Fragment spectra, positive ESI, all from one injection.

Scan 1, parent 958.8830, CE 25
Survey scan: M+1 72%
81.071 9 C6H9+
83.086 7 C6H11+
95.086 11 C7H11+
97.102 8 C7H13+
109.102 7 C8H13+
121.102 6
123.118 4 C9H15+
135.117 6 C10H15+
265.253 9
321.317 5 C22H41O+
603.537 51
631.569 46 C41H75O4+
659.600 100
Assignment: Level 3: TG 58:3 | C61H112O6 | [M+NH4]+. Retention 1053 s.

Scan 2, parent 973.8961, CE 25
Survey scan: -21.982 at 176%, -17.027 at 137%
81.071 24 C6H9+
83.086 16 C6H11+
85.102 6 C6H13+
88.113 100 C5H14N+
89.116 8
95.086 28 C7H11+
97.102 19 C7H13+
102.129 16 C6H16N+
109.102 22 C8H13+
111.118 9 C8H15+
121.102 13
123.118 12 C9H15+
135.117 10 C10H15+
149.133 8 C11H17+
265.251 13
339.292 5 C21H39O3+
577.525 16 C37H69O4+
601.521 23 C34H69N2O6+
602.526 22
603.537 43 C34H71N2O6+
604.542 46
605.553 10 C34H73N2O6+
607.566 8
633.582 11 C36H77N2O6+
673.616 75 C39H81N2O6+
674.619 96
675.631 20 C39H83N2O6+
676.635 23
Assignment: Composition C61H117N2O6+; not identified further. This ion alone may not settle the call. Retention 1054 s.

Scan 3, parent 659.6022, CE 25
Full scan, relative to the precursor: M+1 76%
79.055 2 C6H7+
81.071 13 C6H9+
83.086 11 C6H11+
85.102 2 C6H13+
93.071 2 C7H9+
95.086 16 C7H11+
97.102 11 C7H13+
107.086 2 C8H11+
109.102 10 C8H13+
111.118 5 C8H15+
121.102 7
123.118 5 C9H15+
125.133 1 C9H17+
127.112 1 C8H15O+
135.117 7 C10H15+
137.133 2 C10H17+
141.128 1 C9H17O+
149.133 4 C11H17+
151.149 2 C11H19+
163.149 2 C12H19+
164.892 1
165.164 1 C12H21+
247.243 3
265.254 6
303.305 2
321.316 8
377.343 1 C25H45O2+
659.599 100 C43H79O4+ (precursor)
Assignment: Tentative composition C43H79O4+. Retention 1055 s.

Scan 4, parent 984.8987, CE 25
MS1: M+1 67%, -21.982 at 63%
81.071 28 C6H9+
83.086 18 C6H11+
95.086 31 C7H11+
97.102 16 C7H13+
109.102 20 C8H13+
121.102 14
122.082 13 C4H12NO3+
123.117 13 C9H15+
135.118 11 C10H15+
149.133 9 C11H17+
263.238 10
265.253 9
349.348 7 C24H45O+
599.507 12 C39H67O4+
601.522 71 C39H69O4+
603.537 8
627.537 9 C41H71O4+
629.553 53 C41H73O4+
631.570 13 C41H75O4+
633.585 11 C41H77O4+
655.567 14
657.584 25
659.600 34 C43H79O4+
661.615 22
683.601 19 C45H79O4+
685.616 100 C45H81O4+
687.631 99
711.632 8 C47H83O4+
Assignment: Lipid: TG 60:4 (C63H114O6, [M+NH4]+). Retention 1056 s.

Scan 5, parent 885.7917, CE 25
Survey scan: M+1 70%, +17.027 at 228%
81.071 1 C6H9+
83.086 1 C6H11+
85.102 1 C6H13+
95.086 2 C7H11+
97.102 1 C7H13+
109.102 1 C8H13+
123.118 1 C9H15+
267.268 1
579.537 8 C35H72NaO4+
580.540 1
581.544 2
582.547 2
583.550 2
601.520 10 C37H70NaO4+
607.569 5
609.577 1
610.576 1
611.582 1
629.551 6 C39H74NaO4+
885.791 100 C55H106NaO6+ (precursor)
Assignment: Tentative composition C55H106NaO6+. Retention 1058 s.

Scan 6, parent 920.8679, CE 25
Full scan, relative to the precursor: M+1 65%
81.071 15 C6H9+
83.086 12 C6H11+
85.102 6 C6H13+
88.113 6 C5H14N+
95.086 19 C7H11+
97.102 11 C7H13+
109.102 13 C8H13+
111.118 7 C8H15+
121.102 5
123.118 8 C9H15+
135.118 5 C10H15+
137.133 5 C10H17+
239.238 6
265.254 10
575.506 8
577.522 98 C37H69O4+
591.538 15 C38H71O4+
605.553 19 C39H73O4+
619.569 21 C40H75O4+
621.585 99 C40H77O4+
633.585 17 C41H77O4+
647.601 100 C42H79O4+
Assignment: Lipid: TG 55:1 (C58H110O6, [M+NH4]+). Retention 1059 s.

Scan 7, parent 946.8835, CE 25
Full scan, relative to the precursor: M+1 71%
81.071 9 C6H9+
83.086 8 C6H11+
88.113 9 C5H14N+
95.086 13 C7H11+
97.102 8 C7H13+
109.102 9 C8H13+
111.118 4 C8H15+
121.102 5
123.118 5 C9H15+
135.118 5 C10H15+
265.254 10 C18H33O+
575.507 6 C37H67O4+
577.521 7
591.537 13 C38H71O4+
603.537 41 C39H71O4+
605.553 7 C39H73O4+
617.553 9 C40H73O4+
619.569 17 C40H75O4+
631.569 14 C41H75O4+
633.585 10 C41H77O4+
645.584 9 C42H77O4+
647.600 100 C42H79O4+
649.618 5 C42H81O4+
659.600 10 C43H79O4+
673.616 13 C44H81O4+
Assignment: [M+NH4]+ of TG 57:2, C60H112O6 (rule-based lipid annotation). Retention 1060 s.

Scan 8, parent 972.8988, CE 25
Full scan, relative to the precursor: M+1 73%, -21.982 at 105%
81.071 17 C6H9+
83.086 11 C6H11+
88.113 10
95.086 22 C7H11+
97.102 11 C7H13+
109.102 14 C8H13+
111.118 6 C8H15+
121.102 9
123.118 9 C9H15+
135.118 8 C10H15+
149.133 5 C11H17+
263.238 8 C18H31O+
265.253 9
575.506 6
589.524 5 C38H69O4+
601.522 57 C39H69O4+
603.537 22
617.554 15 C40H73O4+
629.554 13 C41H73O4+
631.568 9
645.585 18 C42H77O4+
647.601 7 C42H79O4+
657.586 5 C43H77O4+
659.601 11 C43H79O4+
671.602 5 C44H79O4+
673.616 100 C44H81O4+
675.632 71 C44H83O4+
699.633 7 C46H83O4+
Assignment: C62H118NO6+; most likely C62H114O6 as [M+NH4]+. No structure assigned. Class: Glycerolipids. Retention 1061 s.

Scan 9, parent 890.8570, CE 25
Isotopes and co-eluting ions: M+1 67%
81.071 5 C6H9+
83.086 7 C6H11+
85.102 34 C6H13+
95.086 5 C7H11+
97.102 8 C7H13+
99.118 6 C7H15+
109.102 5 C8H13+
111.118 4 C8H15+
563.542 8
575.505 7
589.559 17 C39H73O3+
591.574 100 C39H75O3+
593.590 38 C39H77O3+
603.537 30
617.590 19 C41H77O3+
Assignment: Tentative composition C57H112NO5+. Retention 1062 s.

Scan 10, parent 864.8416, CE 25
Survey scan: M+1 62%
81.071 5 C6H9+
83.086 9 C6H11+
85.102 41 C6H13+
95.086 7 C7H11+
97.102 9 C7H13+
99.118 6 C7H15+
111.118 5 C8H15+
563.542 25
565.558 100 C37H73O3+
577.521 32
579.541 6 C37H71O4+
591.574 90 C39H75O3+
605.555 9
Assignment: C55H110NO5+; most likely C55H106O5 as [M+NH4]+. No structure assigned. Class: Glycerolipids. Retention 1063 s.

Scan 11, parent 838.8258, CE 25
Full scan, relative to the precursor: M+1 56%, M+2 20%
85.102 24 C6H13+
99.118 4 C7H15+
537.527 16 C35H69O3+
551.505 19
565.558 100 C37H73O3+
579.536 8
Assignment: C53H108NO5+; most likely C53H104O5 as [M+NH4]+. No structure assigned. Class: Glycerolipids. Retention 1063 s.

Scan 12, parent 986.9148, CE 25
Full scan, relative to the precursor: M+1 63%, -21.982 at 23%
81.071 8 C6H9+
83.086 9 C6H11+
95.086 11 C7H11+
97.102 8 C7H13+
109.102 7 C8H13+
111.118 5 C8H15+
121.102 5
135.118 5 C10H15+
265.254 9
603.537 41 C39H71O4+
631.569 47 C41H75O4+
659.600 47 C43H79O4+
687.631 100
Assignment: triacylglycerol; TG 60:3; C63H116O6; [M+NH4]+. Sum composition; the individual chains are not resolved. Retention 1063 s.

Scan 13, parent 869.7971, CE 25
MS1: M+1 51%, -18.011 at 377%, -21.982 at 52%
85.102 1 C6H13+
565.561 1 C37H73O3+
591.577 1 C39H75O3+
613.555 1
869.796 100 C55H106NaO5+ (precursor)
Assignment: Tentative composition C55H106NaO5+. Retention 1064 s.

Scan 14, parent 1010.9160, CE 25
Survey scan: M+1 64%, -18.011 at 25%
81.071 14 C6H9+
83.086 8 C6H11+
85.102 6 C6H13+
91.055 8 C7H7+
95.086 16 C7H11+
97.102 8 C7H13+
102.128 5 C6H16N+
105.071 6 C8H9+
109.102 9 C8H13+
119.086 10 C9H11+
121.102 8
123.118 6 C9H15+
131.086 7 C10H11+
133.102 9 C10H13+
135.117 6 C10H15+
171.118 6 C13H15+
185.133 5 C14H17+
189.165 5 C14H21+
203.180 24 C15H23+
269.227 17
287.238 16
339.290 16
425.400 16
625.522 23 C41H69O4+
663.634 7 C43H83O4+
689.647 100 C45H85O4+
709.613 5
711.631 19
Assignment: triacylglycerol; TG 62:5; C65H116O6; [M+NH4]+. Retention 1064 s.

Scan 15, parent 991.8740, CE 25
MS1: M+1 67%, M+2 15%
81.071 1 C6H9+
83.087 1 C6H11+
88.113 1
95.086 2 C7H11+
97.102 1 C7H13+
102.129 5
103.132 1
109.102 1 C8H13+
111.118 1 C8H15+
121.102 1
123.118 1 C9H15+
247.955 1
247.988 1
265.254 1
603.537 2 C37H72NaO4+
605.539 1
606.549 1
625.519 4 C39H70NaO4+
631.567 1 C39H76NaO4+
653.551 2 C41H74NaO4+
659.598 1 C41H80NaO4+
681.584 2 C43H78NaO4+
687.631 4
689.639 1
690.640 1
691.645 1 C48H83O2+
709.614 6 C45H82NaO4+
991.870 100 C63H116NaO6+ (precursor)
Assignment: Tentative composition C63H116NaO6+. Retention 1065 s.

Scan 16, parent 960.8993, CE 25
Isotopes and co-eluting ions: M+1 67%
81.071 8 C6H9+
83.086 7 C6H11+
95.086 11 C7H11+
97.102 7 C7H13+
109.102 7 C8H13+
121.102 4
123.118 4 C9H15+
135.117 4 C10H15+
265.254 10
577.522 12 C37H69O4+
603.537 34 C39H71O4+
605.553 16 C39H73O4+
631.569 34 C41H75O4+
633.585 35 C41H77O4+
659.600 16 C43H79O4+
661.616 100 C43H81O4+
687.632 13 C45H83O4+
Assignment: [M+NH4]+ of TG 58:2, C61H114O6 (rule-based lipid annotation). Retention 1066 s.

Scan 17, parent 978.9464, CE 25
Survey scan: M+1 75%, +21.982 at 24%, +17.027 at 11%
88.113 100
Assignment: Composition C62H124NO6+; not identified further. Class: Glycerolipids. Retention 1067 s.

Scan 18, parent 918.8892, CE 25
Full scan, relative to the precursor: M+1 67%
81.071 8 C6H9+
83.087 15 C6H11+
85.102 25 C6H13+
95.086 9 C7H11+
97.102 19 C7H13+
99.118 4 C7H15+
109.102 7 C8H13+
111.118 11 C8H15+
125.133 4 C9H17+
577.522 18 C37H69O4+
591.574 29 C39H75O3+
603.538 9
617.590 5 C41H77O3+
619.605 100 C41H79O3+
631.568 9
645.621 40 C43H81O3+
Assignment: Tentative composition C59H116NO5+. Retention 1073 s.

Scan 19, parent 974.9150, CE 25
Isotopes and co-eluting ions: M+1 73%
81.071 8 C6H9+
83.087 7 C6H11+
95.086 11 C7H11+
97.102 8 C7H13+
109.102 8 C8H13+
111.118 5 C8H15+
121.102 4
123.118 5 C9H15+
135.118 5 C10H15+
265.254 9 C18H33O+
575.506 8 C37H67O4+
603.537 49 C39H71O4+
631.570 7 C41H75O4+
647.601 8 C42H79O4+
661.617 4 C43H81O4+
673.616 4 C44H81O4+
675.632 100 C44H83O4+
677.648 8 C44H85O4+
701.646 9
Assignment: triacylglycerol; TG 59:2; C62H116O6; [M+NH4]+. Sum composition; the individual chains are not resolved. Retention 1073 s.

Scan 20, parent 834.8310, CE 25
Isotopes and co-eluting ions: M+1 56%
81.071 13 C6H9+
83.086 36 C6H11+
85.102 14 C6H13+
95.087 16 C7H11+
97.102 47 C7H13+
109.102 10 C8H13+
111.118 26 C8H15+
121.102 4
123.118 6 C9H15+
125.133 9 C9H17+
184.074 15
239.238 6 C16H31O+
257.248 19
265.254 11
505.500 21 C34H65O2+
533.533 8 C36H69O2+
535.547 98 C36H71O2+
561.563 100 C38H73O2+
563.581 23
Assignment: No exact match. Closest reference: TG 52:1 ([M+NH4]+ 878.8171), shifted by -43.9898 (-CO2). That gives C54H104O4 ([M+NH4]+). The formula is firmer than the structure. Retention 1073 s.

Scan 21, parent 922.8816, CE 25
81.071 17 C6H9+
83.086 12 C6H11+
85.102 12 C6H13+
88.113 25
95.086 22 C7H11+
97.102 12 C7H13+
109.102 15 C8H13+
111.118 6 C8H15+
121.102 5
123.118 9 C9H15+
135.118 4 C10H15+
137.133 5 C10H17+
239.238 7 C16H31O+
339.291 4
551.505 14
575.507 7
577.521 46
579.538 19 C37H71O4+
593.553 14 C38H73O4+
601.522 9
607.569 41 C39H75O4+
621.585 100 C40H77O4+
623.506 13
625.522 5
635.600 11
649.517 9
649.616 48 C42H81O4+
Assignment: Composition C58H116NO6+; not identified further. Class: Glycerolipids. Retention 1073 s.

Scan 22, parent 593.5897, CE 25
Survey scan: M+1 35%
81.071 4 C6H9+
83.086 6 C6H11+
85.102 82 C6H13+
95.086 5 C7H11+
97.102 4 C7H13+
99.118 10 C7H15+
109.102 4 C8H13+
113.133 7 C8H17+
127.149 5 C9H19+
141.165 4 C10H21+
593.590 100 C39H77O3+ (precursor)
Assignment: Level 4: C39H77O3+. Retention 1074 s.

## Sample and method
MS platform: Thermo Q Exactive Plus Orbitrap
Run type: pooled QC
Method: positive mode, reversed phase C18
Sample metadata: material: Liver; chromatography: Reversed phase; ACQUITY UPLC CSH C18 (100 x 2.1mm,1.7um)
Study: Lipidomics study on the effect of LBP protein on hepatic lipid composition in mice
